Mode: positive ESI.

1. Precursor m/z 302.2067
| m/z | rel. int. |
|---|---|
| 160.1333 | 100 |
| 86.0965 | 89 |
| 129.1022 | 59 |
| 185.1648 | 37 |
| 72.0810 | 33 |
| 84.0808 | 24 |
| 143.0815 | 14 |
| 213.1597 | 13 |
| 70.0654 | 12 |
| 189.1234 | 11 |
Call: C14H28N3O4+; most likely C14H27N3O4 as [M+H]+. No structure assigned. Confidence 0.79. Observed at 0.9 min.
Chance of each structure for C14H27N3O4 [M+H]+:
- 0.19 Leu-Val-Ala, CC(C)CC(N)C(=O)NC(C(=O)NC(C)C(=O)O)C(C)C
- 0.09 Ile-Val-Ala, CCC(C)C(N)C(=O)NC(C(=O)NC(C)C(=O)O)C(C)C
- 0.06 Val-Leu-Ala, CC(C)CC(NC(=O)C(N)C(C)C)C(=O)NC(C)C(=O)O
- 0.06 Val-Ile-Ala, CCC(C)C(NC(=O)C(N)C(C)C)C(=O)NC(C)C(=O)O
- 0.05 Ile-Ala-Val, CCC(C)C(N)C(=O)NC(C)C(=O)NC(C(=O)O)C(C)C
- 0.55 not listed
Fragment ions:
- 213.1597 = C11H21N2O2+ (C3H7NO2 lost)
- 189.1234 = C8H17N2O3+
- 185.1648 = C10H21N2O+
- 160.1333 = C8H18NO2+
- 143.0815 = C6H11N2O2+
- 129.1022 = C6H13N2O+
- 86.0965 = C5H12N+
- 84.0808 = C5H10N+
- 72.0810 = C4H10N+
- 70.0654 = C4H8N+

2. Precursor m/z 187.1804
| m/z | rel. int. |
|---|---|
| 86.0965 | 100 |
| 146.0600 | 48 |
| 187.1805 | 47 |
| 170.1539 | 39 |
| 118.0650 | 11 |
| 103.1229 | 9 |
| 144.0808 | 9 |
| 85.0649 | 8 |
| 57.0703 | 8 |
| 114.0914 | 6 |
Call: The ion is C10H23N2O+. Likely class: Carboximidic acids and derivatives. Confidence 1.00. Observed at 0.9 min.
Fragment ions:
- 187.1805 = C10H23N2O+ precursor
- 170.1539 = C10H20NO+ (NH3 lost)
- 114.0914 = C6H12NO+ (C4H11N lost)
- 103.1229 = C5H15N2+ (C5H8O lost)
- 86.0965 = C5H12N+
- 85.0649 = C5H9O+
- 57.0703 = C4H9+

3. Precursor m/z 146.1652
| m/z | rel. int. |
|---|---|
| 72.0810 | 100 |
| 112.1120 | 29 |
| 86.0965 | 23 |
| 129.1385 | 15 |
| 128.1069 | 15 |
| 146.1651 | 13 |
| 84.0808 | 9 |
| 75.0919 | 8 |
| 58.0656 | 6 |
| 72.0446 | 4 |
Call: [M+H]+, C7H19N3, NCCCCNCCCN, spermidine [level 2]. Belongs to Organic nitrogen compounds / Organonitrogen compounds. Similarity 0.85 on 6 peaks. Observed at 1.1 min.
Fragment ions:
- 146.1651 = C7H20N3+ precursor
- 129.1385 = C7H17N2+ (NH3 lost)
- 75.0919 = C3H11N2+ (C4H9N lost)
- 72.0810 = C4H10N+ (*CCCCN)
- 58.0656 = C3H8N+ (C4H12N2 lost)

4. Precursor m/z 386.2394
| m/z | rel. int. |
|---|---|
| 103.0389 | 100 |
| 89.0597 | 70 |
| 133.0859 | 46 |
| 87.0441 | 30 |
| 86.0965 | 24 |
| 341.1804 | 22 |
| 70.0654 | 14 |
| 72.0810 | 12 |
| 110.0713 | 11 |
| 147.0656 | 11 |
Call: The ion is C16H36NO9+. Confidence 0.94. Observed at 2.0 min.
Fragment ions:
- 341.1804 = C14H29O9+ (C2H7N lost)
- 147.0656 = C6H11O4+
- 103.0389 = C4H7O3+
- 89.0597 = C4H9O2+
- 87.0441 = C4H7O2+

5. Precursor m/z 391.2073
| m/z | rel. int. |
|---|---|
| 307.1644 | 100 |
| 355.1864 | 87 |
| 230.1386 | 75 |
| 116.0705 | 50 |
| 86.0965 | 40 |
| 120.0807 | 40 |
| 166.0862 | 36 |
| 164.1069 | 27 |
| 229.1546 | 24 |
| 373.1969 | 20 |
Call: C17H31N2O8+; most likely C17H30N2O8 as [M+H]+. No structure assigned. Likely class: Carboxylic acids and derivatives. Confidence 0.94. Observed at 0.5 min.
Chance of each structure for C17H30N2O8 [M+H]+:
- 0.15 CC(C)CC(NCC(=O)C(O)C(O)C(O)CO)C(=O)N1CCCC1C(=O)O (in silico)
- 0.85 not listed
Fragment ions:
- 373.1969 = C17H29N2O7+ (H2O lost)
- 355.1864 = C17H27N2O6+ (2 H2O lost)
- 307.1644 = C16H23N2O4+ (CH8O4 lost)
- 230.1386 = C11H20NO4+
- 229.1546 = C11H21N2O3+
- 166.0862 = C9H12NO2+
- 164.1069 = C10H14NO+
- 120.0807 = C8H10N+
- 116.0705 = C5H10NO2+
- 86.0965 = C5H12N+

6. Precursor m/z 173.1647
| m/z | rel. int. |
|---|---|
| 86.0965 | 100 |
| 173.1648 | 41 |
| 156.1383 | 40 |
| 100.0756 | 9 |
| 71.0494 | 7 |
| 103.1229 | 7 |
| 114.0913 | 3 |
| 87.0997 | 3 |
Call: The ion is C9H21N2O+. Likely class: Carboximidic acids and derivatives. Confidence 1.00. Observed at 0.4 min.
Fragment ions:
- 173.1648 = C9H21N2O+ precursor
- 156.1383 = C9H18NO+ (NH3 lost)
- 103.1229 = C5H15N2+ (C4H6O lost)
- 100.0756 = C5H10NO+ (C4H11N lost)
- 86.0965 = C5H12N+ (C4H9NO lost)
- 71.0494 = C4H7O+

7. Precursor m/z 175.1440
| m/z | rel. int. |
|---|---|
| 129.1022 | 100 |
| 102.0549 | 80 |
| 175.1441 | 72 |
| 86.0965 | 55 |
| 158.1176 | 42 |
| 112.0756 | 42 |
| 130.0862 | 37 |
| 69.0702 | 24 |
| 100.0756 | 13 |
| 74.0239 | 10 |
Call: The ion is C8H19N2O2+. Confidence 1.00. Observed at 0.5 min.
Fragment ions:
- 175.1441 = C8H19N2O2+ precursor
- 158.1176 = C8H16NO2+ (NH3 lost)
- 130.0862 = C6H12NO2+ (C2H7N lost)
- 129.1022 = C6H13N2O+ (C2H6O lost)
- 112.0756 = C6H10NO+ (C2H9NO lost)
- 102.0549 = C4H8NO2+ (C4H11N lost)
- 100.0756 = C5H10NO+ (C3H9NO lost)
- 86.0965 = C5H12N+ (C3H7NO2 lost)
- 74.0239 = C2H4NO2+
- 69.0702 = C5H9+

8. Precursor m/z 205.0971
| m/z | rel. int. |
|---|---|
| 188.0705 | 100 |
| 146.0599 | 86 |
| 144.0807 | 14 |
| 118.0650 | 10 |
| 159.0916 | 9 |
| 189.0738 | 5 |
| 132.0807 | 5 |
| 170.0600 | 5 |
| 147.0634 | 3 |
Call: [M+H]+, C11H12N2O2, NC(Cc1c[nH]c2ccccc12)C(=O)O, Tryptophan [level 2] Alternative with the same formula: O=C(O)CNCc1c[nH]c2ccccc12. Class: Organoheterocyclic compounds > Indoles and derivatives. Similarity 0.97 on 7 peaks. Observed at 0.7 min.
Fragment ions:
- 188.0705 = C11H10NO2+ (NH3 lost)
- 170.0600 = C11H8NO+ (H2O + NH3 lost)
- 159.0916 = C10H11N2+ (CH2O2 lost)
- 146.0599 = C9H8NO+ (C2H5NO lost)
- 144.0807 = C10H10N+ (CH3NO2 lost)
- 132.0807 = C9H10N+ (C2H3NO2 lost)
- 118.0650 = C8H8N+ (C3H5NO2 lost)

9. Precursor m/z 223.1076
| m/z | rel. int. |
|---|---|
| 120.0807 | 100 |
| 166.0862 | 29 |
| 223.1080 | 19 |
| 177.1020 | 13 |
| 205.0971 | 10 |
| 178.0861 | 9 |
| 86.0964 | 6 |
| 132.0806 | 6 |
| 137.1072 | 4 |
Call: C11H14N2O3, [M+H]+: Glycyl-L-phenylalanine or an isomer (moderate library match). NCC(=O)NC(Cc1ccccc1)C(=O)O. Class: Carboxylic acids and derivatives. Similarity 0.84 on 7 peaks. Observed at 0.5 min.
Fragment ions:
- 223.1080 = C11H15N2O3+ precursor
- 205.0971 = C11H13N2O2+ (H2O lost)
- 177.1020 = C10H13N2O+ (CH2O2 lost)
- 166.0862 = C9H12NO2+ (C2H3NO lost)
- 120.0807 = C8H10N+

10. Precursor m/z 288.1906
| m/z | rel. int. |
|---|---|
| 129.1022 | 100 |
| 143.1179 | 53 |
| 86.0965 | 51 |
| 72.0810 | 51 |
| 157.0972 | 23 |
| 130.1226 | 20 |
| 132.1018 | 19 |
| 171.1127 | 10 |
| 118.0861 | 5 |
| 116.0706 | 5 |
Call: C13H26N3O4+; most likely C13H25N3O4 as [M+H]+. No structure assigned. Confidence 0.98. Observed at 1.5 min.
Chance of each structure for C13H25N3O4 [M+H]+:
- 0.07 Gly-Ile-Val, CCC(C)C(NC(=O)CN)C(=O)NC(C(=O)O)C(C)C
- 0.06 Gly-Val-Ile, CCC(C)C(NC(=O)C(NC(=O)CN)C(C)C)C(=O)O
- 0.87 not listed
Fragment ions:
- 171.1127 = C8H15N2O2+
- 157.0972 = C7H13N2O2+
- 143.1179 = C7H15N2O+
- 132.1018 = C6H14NO2+
- 130.1226 = C7H16NO+
- 129.1022 = C6H13N2O+
- 118.0861 = C5H12NO2+
- 116.0706 = C5H10NO2+
- 86.0965 = C5H12N+
- 72.0810 = C4H10N+

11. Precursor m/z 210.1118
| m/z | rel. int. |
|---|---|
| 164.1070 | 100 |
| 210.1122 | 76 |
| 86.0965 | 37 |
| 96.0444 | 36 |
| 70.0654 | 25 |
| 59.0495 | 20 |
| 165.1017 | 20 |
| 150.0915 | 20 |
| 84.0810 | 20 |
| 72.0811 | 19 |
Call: The ion is C11H16NO3+. Confidence 0.99. Observed at 1.8 min.
Fragment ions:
- 210.1122 = C11H16NO3+ precursor
- 164.1070 = C10H14NO+ (CH2O2 lost)
- 150.0915 = C9H12NO+ (C2H4O2 lost)
- 96.0444 = C5H6NO+
- 86.0965 = C5H12N+
- 84.0810 = C5H10N+
- 72.0811 = C4H10N+
- 70.0654 = C4H8N+
- 59.0495 = C3H7O+

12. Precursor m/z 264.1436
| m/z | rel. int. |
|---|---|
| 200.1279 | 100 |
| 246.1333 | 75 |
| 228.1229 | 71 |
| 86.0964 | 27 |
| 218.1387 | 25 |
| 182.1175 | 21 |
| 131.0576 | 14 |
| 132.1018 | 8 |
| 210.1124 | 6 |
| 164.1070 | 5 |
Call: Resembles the [M+H]+ spectrum of a known compound (CC(C)CC(NC(C=O)C(O)C(O)C(O)CO)C(=O)O, m/z 294.1547); the precursor differs by -CH2O. Ion C11H22NO6+, neutral C11H21NO6. The scaffold is a hypothesis. Observed at 0.4 min.
Fragment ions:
- 246.1333 = C11H20NO5+ (H2O lost)
- 228.1229 = C11H18NO4+ (2 H2O lost)
- 218.1387 = C10H20NO4+ (CH2O2 lost)
- 210.1124 = C11H16NO3+ (3 H2O lost)
- 200.1279 = C10H18NO3+ (CH2O2 + H2O lost)
- 182.1175 = C10H16NO2+ (CH6O4 lost)
- 164.1070 = C10H14NO+
- 132.1018 = C6H14NO2+
- 86.0964 = C5H12N+

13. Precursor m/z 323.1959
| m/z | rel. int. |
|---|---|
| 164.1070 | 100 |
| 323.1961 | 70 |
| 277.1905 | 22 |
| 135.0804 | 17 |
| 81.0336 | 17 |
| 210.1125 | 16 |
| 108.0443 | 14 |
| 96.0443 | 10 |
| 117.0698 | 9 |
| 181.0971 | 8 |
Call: The ion is C17H27N2O4+. Likely class: Carboxylic acids and derivatives. Confidence 0.98. Observed at 1.8 min.
Fragment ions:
- 323.1961 = C17H27N2O4+ precursor
- 277.1905 = C16H25N2O2+ (CH2O2 lost)
- 210.1125 = C11H16NO3+
- 181.0971 = C9H13N2O2+
- 164.1070 = C10H14NO+
- 135.0804 = C9H11O+
- 117.0698 = C9H9+
- 108.0443 = C6H6NO+
- 96.0443 = C5H6NO+
- 81.0336 = C5H5O+

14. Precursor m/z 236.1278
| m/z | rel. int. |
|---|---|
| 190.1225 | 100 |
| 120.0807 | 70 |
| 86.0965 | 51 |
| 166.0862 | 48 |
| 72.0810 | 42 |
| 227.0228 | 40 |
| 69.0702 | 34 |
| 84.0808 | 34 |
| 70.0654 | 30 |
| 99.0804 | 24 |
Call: C13H18NO3+; most likely C13H17NO3 as [M+H]+. No structure assigned. Confidence 0.96. Observed at 0.9 min.
Chance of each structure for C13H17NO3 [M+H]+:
- 0.09 2-(2-methylpropanoylamino)-3-phenylpropanoic acid, CC(C)C(=O)NC(Cc1ccccc1)C(=O)O
- 0.04 Phe-C4:0, CCCC(=O)NC(Cc1ccccc1)C(=O)O
- 0.87 not listed
Fragment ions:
- 190.1225 = C12H16NO+ (CH2O2 lost)
- 166.0862 = C9H12NO2+ (C4H6O lost)
- 120.0807 = C8H10N+
- 99.0804 = C6H11O+
- 86.0965 = C5H12N+
- 84.0808 = C5H10N+
- 72.0810 = C4H10N+
- 70.0654 = C4H8N+
- 69.0702 = C5H9+

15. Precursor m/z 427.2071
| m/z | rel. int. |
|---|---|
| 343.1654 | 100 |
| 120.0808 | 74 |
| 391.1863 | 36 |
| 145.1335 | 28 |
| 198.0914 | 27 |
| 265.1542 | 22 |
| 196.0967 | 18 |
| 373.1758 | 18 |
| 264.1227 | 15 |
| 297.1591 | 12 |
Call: C20H31N2O8+; most likely C20H30N2O8 as [M+H]+. No structure assigned. Likely class: Carboxylic acids and derivatives. Confidence 0.99. Observed at 1.1 min.
Chance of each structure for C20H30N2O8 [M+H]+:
- 0.13 CC(C)C(NC(=O)C(Cc1ccccc1)NCC(=O)C(O)C(O)C(O)CO)C(=O)O (in silico)
- 0.87 not listed
Fragment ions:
- 391.1863 = C20H27N2O6+ (2 H2O lost)
- 373.1758 = C20H25N2O5+ (3 H2O lost)
- 343.1654 = C19H23N2O4+ (CH8O4 lost)
- 297.1591 = C18H21N2O2+
- 265.1542 = C14H21N2O3+
- 264.1227 = C14H18NO4+
- 198.0914 = C13H12NO+
- 196.0967 = C10H14NO3+
- 145.1335 = C7H17N2O+
- 120.0808 = C8H10N+

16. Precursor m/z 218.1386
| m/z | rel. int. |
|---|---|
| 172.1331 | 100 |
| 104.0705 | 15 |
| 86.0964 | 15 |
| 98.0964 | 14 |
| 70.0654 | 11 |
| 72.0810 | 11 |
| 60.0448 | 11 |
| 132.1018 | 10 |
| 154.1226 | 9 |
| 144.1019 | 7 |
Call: The ion is C10H20NO4+. Likely class: Carboxylic acids and derivatives. Confidence 1.00. Observed at 0.6 min.
Fragment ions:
- 172.1331 = C9H18NO2+ (CH2O2 lost)
- 154.1226 = C9H16NO+ (CH2O2 + H2O lost)
- 144.1019 = C7H14NO2+ (C3H6O2 lost)
- 132.1018 = C6H14NO2+ (C4H6O2 lost)
- 104.0705 = C4H10NO2+
- 98.0964 = C6H12N+
- 86.0964 = C5H12N+
- 72.0810 = C4H10N+
- 70.0654 = C4H8N+
- 60.0448 = C2H6NO+

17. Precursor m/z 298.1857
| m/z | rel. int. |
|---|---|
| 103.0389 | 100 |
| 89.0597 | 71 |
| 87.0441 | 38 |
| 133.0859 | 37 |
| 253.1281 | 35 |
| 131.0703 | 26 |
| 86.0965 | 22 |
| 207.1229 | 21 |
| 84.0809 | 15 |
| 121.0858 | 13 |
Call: The ion is C12H28NO7+. Likely class: Carboxylic acids and derivatives. Confidence 1.00. Observed at 0.9 min.
Fragment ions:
- 253.1281 = C10H21O7+ (C2H7N lost)
- 207.1229 = C9H19O5+ (C3H9NO2 lost)
- 131.0703 = C6H11O3+
- 121.0858 = C5H13O3+
- 103.0389 = C4H7O3+
- 89.0597 = C4H9O2+
- 87.0441 = C4H7O2+

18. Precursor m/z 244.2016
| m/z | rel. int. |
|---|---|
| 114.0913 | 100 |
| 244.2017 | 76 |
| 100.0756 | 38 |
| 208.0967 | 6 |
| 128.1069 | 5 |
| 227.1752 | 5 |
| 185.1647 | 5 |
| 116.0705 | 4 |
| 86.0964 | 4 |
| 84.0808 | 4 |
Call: The ion is C12H26N3O2+. Likely class: Carboxylic acids and derivatives. Confidence 1.00. Observed at 0.4 min.
Fragment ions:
- 244.2017 = C12H26N3O2+ precursor
- 227.1752 = C12H23N2O2+ (NH3 lost)
- 185.1647 = C10H21N2O+ (C2H5NO lost)
- 128.1069 = C7H14NO+
- 114.0913 = C6H12NO+
- 100.0756 = C5H10NO+

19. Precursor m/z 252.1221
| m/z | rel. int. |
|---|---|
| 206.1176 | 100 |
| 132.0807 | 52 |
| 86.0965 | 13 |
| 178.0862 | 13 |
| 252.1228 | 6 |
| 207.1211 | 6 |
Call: C13H18NO4+; most likely C13H17NO4 as [M+H]+. No structure assigned. Likely class: Carboxylic acids and derivatives. Confidence 0.97. Observed at 1.6 min.
Chance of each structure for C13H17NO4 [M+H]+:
- 0.19 2-[(2-ethoxy-2-oxoethyl)amino]-3-phenylpropanoic acid, CCOC(=O)CNC(Cc1ccccc1)C(=O)O
- 0.13 2-[(2-ethoxyacetyl)amino]-3-phenylpropanoic acid, CCOCC(=O)NC(Cc1ccccc1)C(=O)O
- 0.68 not listed
Fragment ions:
- 252.1228 = C13H18NO4+ precursor
- 206.1176 = C12H16NO2+ (CH2O2 lost)
- 178.0862 = C10H12NO2+ (C3H6O2 lost)
- 132.0807 = C9H10N+
- 86.0965 = C5H12N+

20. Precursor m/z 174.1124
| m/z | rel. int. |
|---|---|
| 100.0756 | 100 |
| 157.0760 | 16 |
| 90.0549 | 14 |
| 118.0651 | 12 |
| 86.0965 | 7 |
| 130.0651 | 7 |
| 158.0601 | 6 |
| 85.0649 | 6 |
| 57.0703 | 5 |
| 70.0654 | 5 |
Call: C8H16NO3+; most likely C8H15NO3 as [M+H]+. No structure assigned. Confidence 0.83. Observed at 0.9 min.
Fragment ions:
- 100.0756 = C5H10NO+ (C3H6O2 lost)
- 90.0549 = C3H8NO2+ (C5H8O lost)
- 86.0965 = C5H12N+ (C3H4O3 lost)
- 85.0649 = C5H9O+ (C3H7NO2 lost)
- 70.0654 = C4H8N+
- 57.0703 = C4H9+

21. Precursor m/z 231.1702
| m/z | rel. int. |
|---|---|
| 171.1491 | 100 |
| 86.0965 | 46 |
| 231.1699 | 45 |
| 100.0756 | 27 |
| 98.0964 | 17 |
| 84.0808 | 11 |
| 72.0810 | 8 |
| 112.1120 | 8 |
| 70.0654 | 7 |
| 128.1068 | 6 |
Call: C11H23N2O3+; most likely C11H22N2O3 as [M+H]+. No structure assigned. Confidence 0.98. Observed at 0.4 min.
Fragment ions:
- 231.1699 = C11H23N2O3+ precursor
- 171.1491 = C9H19N2O+ (C2H4O2 lost)
- 128.1068 = C7H14NO+
- 112.1120 = C7H14N+
- 100.0756 = C5H10NO+
- 98.0964 = C6H12N+
- 86.0965 = C5H12N+
- 84.0808 = C5H10N+
- 72.0810 = C4H10N+
- 70.0654 = C4H8N+

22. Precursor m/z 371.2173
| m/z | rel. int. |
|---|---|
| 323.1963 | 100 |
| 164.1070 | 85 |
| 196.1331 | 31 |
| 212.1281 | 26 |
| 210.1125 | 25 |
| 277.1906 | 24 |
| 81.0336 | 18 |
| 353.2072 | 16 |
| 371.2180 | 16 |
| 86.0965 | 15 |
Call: Tentative composition C18H31N2O6+. Confidence 0.59. Observed at 1.7 min.
Fragment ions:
- 371.2180 = C18H31N2O6+ precursor
- 353.2072 = C18H29N2O5+ (H2O lost)
- 323.1963 = C17H27N2O4+ (CH4O2 lost)
- 277.1906 = C16H25N2O2+ (C2H6O4 lost)
- 212.1281 = C11H18NO3+
- 210.1125 = C11H16NO3+
- 196.1331 = C11H18NO2+
- 164.1070 = C10H14NO+
- 86.0965 = C5H12N+
- 81.0336 = C5H5O+

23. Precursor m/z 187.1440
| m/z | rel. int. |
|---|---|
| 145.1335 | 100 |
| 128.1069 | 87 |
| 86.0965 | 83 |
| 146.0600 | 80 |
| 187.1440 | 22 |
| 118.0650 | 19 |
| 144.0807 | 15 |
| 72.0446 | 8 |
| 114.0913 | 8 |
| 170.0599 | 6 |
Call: The ion is C9H19N2O2+. Likely class: Carboxylic acids and derivatives. Confidence 1.00. Observed at 0.6 min.
Fragment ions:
- 187.1440 = C9H19N2O2+ precursor
- 145.1335 = C7H17N2O+ (C2H2O lost)
- 128.1069 = C7H14NO+ (C2H5NO lost)
- 114.0913 = C6H12NO+ (C3H7NO lost)
- 86.0965 = C5H12N+
- 72.0446 = C3H6NO+

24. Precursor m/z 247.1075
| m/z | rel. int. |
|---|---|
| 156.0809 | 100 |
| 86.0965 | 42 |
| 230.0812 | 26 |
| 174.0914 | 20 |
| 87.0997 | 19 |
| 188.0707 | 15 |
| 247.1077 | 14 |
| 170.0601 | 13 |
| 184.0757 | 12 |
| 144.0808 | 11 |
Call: C13H15N2O3+; most likely C13H14N2O3 as [M+H]+. No structure assigned. Confidence 0.93. Observed at 1.1 min.
Chance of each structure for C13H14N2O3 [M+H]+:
- 0.43 O=C(O)C1Cc2c([nH]c3ccccc23)C(CO)N1
- 0.04 2-amino-5-(1H-indol-3-yl)-4-oxopentanoic acid, NC(CC(=O)Cc1c[nH]c2ccccc12)C(=O)O
- 0.53 not listed
Fragment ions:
- 247.1077 = C13H15N2O3+ precursor
- 230.0812 = C13H12NO3+ (NH3 lost)
- 188.0707 = C11H10NO2+ (C2H5NO lost)
- 184.0757 = C12H10NO+ (CH5NO2 lost)
- 174.0914 = C11H12NO+ (C2H3NO2 lost)
- 170.0601 = C11H8NO+ (C2H7NO2 lost)
- 156.0809 = C11H10N+ (C2H5NO3 lost)
- 144.0808 = C10H10N+

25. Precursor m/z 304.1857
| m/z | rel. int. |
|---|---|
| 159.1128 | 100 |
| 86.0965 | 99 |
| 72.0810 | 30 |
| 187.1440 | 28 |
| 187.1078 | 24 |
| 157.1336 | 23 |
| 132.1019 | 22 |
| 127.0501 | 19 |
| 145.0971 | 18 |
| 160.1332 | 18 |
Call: C13H26N3O5+; most likely C13H25N3O5 as [M+H]+. No structure assigned. Likely class: Polypeptides. Confidence 0.98. Observed at 0.6 min.
Fragment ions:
- 187.1440 = C9H19N2O2+
- 187.1078 = C8H15N2O3+
- 160.1332 = C8H18NO2+
- 159.1128 = C7H15N2O2+
- 157.1336 = C8H17N2O+
- 145.0971 = C6H13N2O2+
- 132.1019 = C6H14NO2+
- 127.0501 = C5H7N2O2+
- 86.0965 = C5H12N+
- 72.0810 = C4H10N+

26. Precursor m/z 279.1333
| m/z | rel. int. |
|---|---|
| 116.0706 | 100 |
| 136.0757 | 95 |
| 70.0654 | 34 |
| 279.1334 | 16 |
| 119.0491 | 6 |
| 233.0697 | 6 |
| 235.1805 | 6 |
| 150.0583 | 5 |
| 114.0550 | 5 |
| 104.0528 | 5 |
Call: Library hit: tyrosyl-proline; C14H18N2O4; [M+H]+; NC(Cc1ccc(O)cc1)C(=O)N1CCCC1C(=O)O. Regioisomers cannot be ruled out by MS2. Compound class: Organic acids and derivatives / Carboxylic acids and derivatives. Observed at 0.5 min.
Fragment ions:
- 279.1334 = C14H19N2O4+ precursor
- 136.0757 = C8H10NO+ tyrosine immonium
- 119.0491 = C8H7O+
- 116.0706 = C5H10NO2+ (*N1CCCC1C(=O)O)
- 114.0550 = C5H8NO2+ (*N1CCCC1C(=O)O)
- 70.0654 = C4H8N+ pyrrolinium (proline/pyrrolidine immonium)

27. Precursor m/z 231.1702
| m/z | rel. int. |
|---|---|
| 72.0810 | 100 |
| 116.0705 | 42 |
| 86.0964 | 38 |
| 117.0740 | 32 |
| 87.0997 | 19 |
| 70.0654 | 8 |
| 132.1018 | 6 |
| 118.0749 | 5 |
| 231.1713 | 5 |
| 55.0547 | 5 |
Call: C11H23N2O3+; most likely C11H22N2O3 as [M+H]+. No structure assigned. Likely class: Carboxylic acids and derivatives. Confidence 0.97. Observed at 0.9 min.
Fragment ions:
- 231.1713 = C11H23N2O3+ precursor
- 132.1018 = C6H14NO2+ (C5H9NO lost)
- 116.0705 = C5H10NO2+
- 86.0964 = C5H12N+
- 72.0810 = C4H10N+
- 70.0654 = C4H8N+
- 55.0547 = C4H7+

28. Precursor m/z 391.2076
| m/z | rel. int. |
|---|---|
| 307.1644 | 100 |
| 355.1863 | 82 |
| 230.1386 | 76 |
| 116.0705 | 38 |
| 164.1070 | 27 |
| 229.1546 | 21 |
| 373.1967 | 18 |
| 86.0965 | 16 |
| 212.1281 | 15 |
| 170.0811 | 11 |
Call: C17H31N2O8+; most likely C17H30N2O8 as [M+H]+. No structure assigned. Likely class: Carboxylic acids and derivatives. Confidence 0.99. Observed at 1.0 min.
Chance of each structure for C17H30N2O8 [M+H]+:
- 0.15 CC(C)CC(NCC(=O)C(O)C(O)C(O)CO)C(=O)N1CCCC1C(=O)O (in silico)
- 0.85 not listed
Fragment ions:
- 373.1967 = C17H29N2O7+ (H2O lost)
- 355.1863 = C17H27N2O6+ (2 H2O lost)
- 307.1644 = C16H23N2O4+ (CH8O4 lost)
- 230.1386 = C11H20NO4+
- 229.1546 = C11H21N2O3+
- 212.1281 = C11H18NO3+
- 170.0811 = C8H12NO3+
- 164.1070 = C10H14NO+
- 116.0705 = C5H10NO2+
- 86.0965 = C5H12N+

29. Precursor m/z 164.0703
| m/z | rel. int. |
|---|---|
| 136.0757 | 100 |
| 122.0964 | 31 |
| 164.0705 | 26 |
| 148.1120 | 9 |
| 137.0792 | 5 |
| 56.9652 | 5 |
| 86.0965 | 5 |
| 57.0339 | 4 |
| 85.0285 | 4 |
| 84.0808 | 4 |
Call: The ion is C9H10NO2+. Confidence 0.99. Observed at 0.9 min.
Fragment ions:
- 164.0705 = C9H10NO2+ precursor
- 136.0757 = C8H10NO+ (CO lost)
- 57.0339 = C3H5O+

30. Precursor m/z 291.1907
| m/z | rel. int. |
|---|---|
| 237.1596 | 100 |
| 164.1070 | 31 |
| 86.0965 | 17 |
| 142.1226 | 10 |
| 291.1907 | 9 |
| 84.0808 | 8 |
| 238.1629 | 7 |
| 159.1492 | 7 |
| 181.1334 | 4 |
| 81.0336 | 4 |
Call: Tentative composition C13H27N2O5+. Confidence 0.51. Observed at 0.4 min.
Chance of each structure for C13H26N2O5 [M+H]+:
- 0.13 CCC(=O)NCCCCCNCC(=O)C(O)C(O)CO (in silico)
- 0.87 not listed
Fragment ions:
- 291.1907 = C13H27N2O5+ precursor
- 237.1596 = C13H21N2O2+ (3 H2O lost)
- 181.1334 = C10H17N2O+
- 164.1070 = C10H14NO+
- 159.1492 = C8H19N2O+
- 142.1226 = C8H16NO+
- 86.0965 = C5H12N+
- 84.0808 = C5H10N+

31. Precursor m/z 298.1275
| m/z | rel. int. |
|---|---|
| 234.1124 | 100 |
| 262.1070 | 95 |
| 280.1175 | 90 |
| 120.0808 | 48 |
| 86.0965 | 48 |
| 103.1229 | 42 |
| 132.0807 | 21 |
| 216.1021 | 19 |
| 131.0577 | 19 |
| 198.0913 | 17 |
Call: C14H20NO6+; most likely C14H19NO6 as [M+H]+. No structure assigned. Likely class: Carboxylic acids and derivatives. Confidence 0.96. Observed at 0.5 min.
Chance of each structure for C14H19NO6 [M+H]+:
- 0.24 O=C(O)C(Cc1ccccc1)NCC1(O)OCC(O)C1O
- 0.19 O=C(O)C(Cc1ccccc1)NCC(=O)C(O)C(O)CO
- 0.57 not listed
Fragment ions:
- 280.1175 = C14H18NO5+ (H2O lost)
- 262.1070 = C14H16NO4+ (2 H2O lost)
- 234.1124 = C13H16NO3+ (CH2O2 + H2O lost)
- 216.1021 = C13H14NO2+ (CH6O4 lost)
- 198.0913 = C13H12NO+
- 132.0807 = C9H10N+
- 120.0808 = C8H10N+
- 86.0965 = C5H12N+

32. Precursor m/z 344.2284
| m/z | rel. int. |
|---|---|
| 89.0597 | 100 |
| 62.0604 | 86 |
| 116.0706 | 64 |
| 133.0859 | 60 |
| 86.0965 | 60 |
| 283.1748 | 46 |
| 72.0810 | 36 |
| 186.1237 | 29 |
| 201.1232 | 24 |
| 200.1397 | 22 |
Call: The ion is C14H34NO8+. Likely class: Organooxygen compounds. Confidence 1.00. Observed at 1.4 min.
Fragment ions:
- 283.1748 = C12H27O7+ (C2H7NO lost)
- 89.0597 = C4H9O2+

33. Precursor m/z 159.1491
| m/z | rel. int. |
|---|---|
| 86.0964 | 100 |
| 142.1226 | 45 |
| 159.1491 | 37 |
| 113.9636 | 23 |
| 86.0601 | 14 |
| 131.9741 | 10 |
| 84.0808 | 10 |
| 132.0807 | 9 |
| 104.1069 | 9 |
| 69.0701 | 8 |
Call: Neutral formula C8H18N2O ([M+H]+); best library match C3:0 Cadaverine, SMILES CCC(=O)NCCCCCN. Observed at 0.9 min.
Fragment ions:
- 159.1491 = C8H19N2O+ precursor
- 142.1226 = C8H16NO+ (NH3 lost)
- 104.1069 = C5H14NO+ (C3H5N lost)
- 86.0964 = C5H12N+ (*CCCCCN)
- 86.0601 = C4H8NO+ (*CNC(=O)CC)
- 84.0808 = C5H10N+ (C3H9NO lost)
- 69.0701 = C5H9+ (C3H10N2O lost)

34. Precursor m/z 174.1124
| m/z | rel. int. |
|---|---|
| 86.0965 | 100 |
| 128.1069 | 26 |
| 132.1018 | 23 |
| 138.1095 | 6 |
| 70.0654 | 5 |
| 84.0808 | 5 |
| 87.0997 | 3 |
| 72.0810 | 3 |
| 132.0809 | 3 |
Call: The ion is C8H16NO3+. Likely class: Carboxylic acids and derivatives. Confidence 1.00. Observed at 2.0 min.
Fragment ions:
- 132.1018 = C6H14NO2+ (C2H2O lost)
- 128.1069 = C7H14NO+ (CH2O2 lost)
- 86.0965 = C5H12N+ (C3H4O3 lost)
- 84.0808 = C5H10N+ (C3H6O3 lost)
- 70.0654 = C4H8N+

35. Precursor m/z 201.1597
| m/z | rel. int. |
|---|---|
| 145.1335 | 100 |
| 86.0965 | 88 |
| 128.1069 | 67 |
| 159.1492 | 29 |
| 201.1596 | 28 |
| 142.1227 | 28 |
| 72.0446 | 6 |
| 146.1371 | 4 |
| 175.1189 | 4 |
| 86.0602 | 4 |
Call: C10H20N2O2, [M+H]+, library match (level 2). SMILES CCC(=O)NCCCCCNC(C)=O. Observed at 1.1 min.
Fragment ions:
- 201.1596 = C10H21N2O2+ precursor
- 159.1492 = C8H19N2O+ (C2H2O lost)
- 145.1335 = C7H17N2O+ (*NCCCCCNC(C)=O)
- 142.1227 = C8H16NO+ (*CCCCCNC(=O)CC)
- 128.1069 = C7H14NO+ (C3H7NO lost)
- 86.0965 = C5H12N+
- 86.0602 = C4H8NO+
- 72.0446 = C3H6NO+

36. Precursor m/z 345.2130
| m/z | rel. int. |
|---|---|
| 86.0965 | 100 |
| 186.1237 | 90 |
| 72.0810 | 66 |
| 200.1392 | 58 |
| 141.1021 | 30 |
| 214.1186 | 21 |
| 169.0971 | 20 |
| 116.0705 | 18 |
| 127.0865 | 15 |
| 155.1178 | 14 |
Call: C15H29N4O5+; most likely C15H28N4O5 as [M+H]+. No structure assigned. Confidence 0.99. Observed at 1.2 min.
Fragment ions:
- 214.1186 = C9H16N3O3+
- 200.1392 = C9H18N3O2+
- 186.1237 = C8H16N3O2+
- 169.0971 = C8H13N2O2+
- 155.1178 = C8H15N2O+
- 141.1021 = C7H13N2O+
- 127.0865 = C6H11N2O+
- 116.0705 = C5H10NO2+
- 86.0965 = C5H12N+
- 72.0810 = C4H10N+

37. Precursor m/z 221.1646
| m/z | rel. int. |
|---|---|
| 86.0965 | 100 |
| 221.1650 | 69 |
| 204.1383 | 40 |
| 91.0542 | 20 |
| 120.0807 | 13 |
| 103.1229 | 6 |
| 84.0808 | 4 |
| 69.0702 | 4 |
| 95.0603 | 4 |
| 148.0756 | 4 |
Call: C13H21N2O+; most likely C13H20N2O as [M+H]+. No structure assigned. Likely class: Benzene and substituted derivatives. Confidence 0.99. Observed at 1.2 min.
Chance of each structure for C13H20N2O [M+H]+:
- 0.23 N-(5-aminopentyl)-2-phenylacetamide, NCCCCCNC(=O)Cc1ccccc1 (in silico)
- 0.77 not listed
Fragment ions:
- 221.1650 = C13H21N2O+ precursor
- 204.1383 = C13H18NO+ (NH3 lost)
- 120.0807 = C8H10N+
- 103.1229 = C5H15N2+
- 95.0603 = C5H7N2+
- 91.0542 = C7H7+
- 86.0965 = C5H12N+
- 84.0808 = C5H10N+
- 69.0702 = C5H9+

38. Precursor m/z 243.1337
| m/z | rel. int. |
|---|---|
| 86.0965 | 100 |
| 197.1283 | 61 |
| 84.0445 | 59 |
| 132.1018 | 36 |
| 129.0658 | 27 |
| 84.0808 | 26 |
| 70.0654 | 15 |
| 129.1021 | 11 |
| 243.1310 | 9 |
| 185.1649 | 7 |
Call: Level 3: related to the [M+H]+ ion of Pyroglutamylvaline, CC(C)C(NC(=O)C1CCC(=O)N1)C(=O)O, with +CH2 (+14.0157 Da). Ion C11H19N2O4+, neutral C11H18N2O4. Treat the relationship as a lead only. Observed at 0.6 min.
Fragment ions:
- 243.1310 = C11H19N2O4+ precursor
- 197.1283 = C10H17N2O2+ (CH2O2 lost)
- 132.1018 = C6H14NO2+
- 129.0658 = C5H9N2O2+
- 86.0965 = C5H12N+
- 84.0808 = C5H10N+
- 84.0445 = C4H6NO+
- 70.0654 = C4H8N+

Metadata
Source: Homo sapiens
Mass spectrometer: Q Exactive
Study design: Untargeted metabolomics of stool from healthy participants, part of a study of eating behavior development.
Run details: extract: ethanol-water (9:1); material: stool; method: C18 RP-UHPLC, Q Exactive, positive mode; clinical group: healthy
Dataset: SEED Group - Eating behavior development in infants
